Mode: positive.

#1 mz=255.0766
180.068[2]
181.076[2] C12H9N2+
209.071[4] C13H9N2O+
223.050[38] C13H7N2O2+
237.066[33] C14H9N2O2+
241.061[10]
255.076[100] C14H11N2O3+ precursor
C14H11N2O3+; most likely C14H10N2O3 as [M+H]+. No structure assigned. Class: Diazanaphthalenes. Estimated probability 0.98. Observed at 356 s.
Chance of each structure for C14H10N2O3 [M+H]+: 6-methoxyphenazine-1-carboxylic acid, COc1cccc2nc3c(C(=O)O)cccc3nc12, p=38%; 4-methoxyphenazine-1-carboxylic acid, COc1ccc(C(=O)O)c2nc3ccccc3nc12, p=6%; 2-methoxy-1-phenazinecarboxylic acid, COc1ccc2nc3ccccc3nc2c1C(=O)O, p=4%; 9-methoxyphenazine-1-carboxylic acid, COc1cccc2nc3cccc(C(=O)O)c3nc12, p=3%; other, p=49%

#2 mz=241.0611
179.060[4] C12H7N2+
223.050[35] C13H7N2O2+
241.061[100] C13H9N2O3+ precursor
The ion is C13H9N2O3+. Class: Diazanaphthalenes. Estimated probability 1.00. Observed at 355 s.

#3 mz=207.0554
179.060[100] C12H7N2+
197.071[18]
207.055[35] C13H7N2O+ precursor
C13H8N2O2, seen as [M+H-H2O]+; assigned to phenazine-1-carboxylic acid, O=C(O)c1cccc2nc3ccccc3nc12. Estimated probability 0.96. Observed at 353 s.
Chance of each structure for C13H8N2O2 [M+H-H2O]+: phenazine-1-carboxylic acid, O=C(O)c1cccc2nc3ccccc3nc12, p=96%; other, p=4%

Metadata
Source: Pseudomonas chlororaphis
Instrument: Q-Exactive
Strain: SMMP3
Study: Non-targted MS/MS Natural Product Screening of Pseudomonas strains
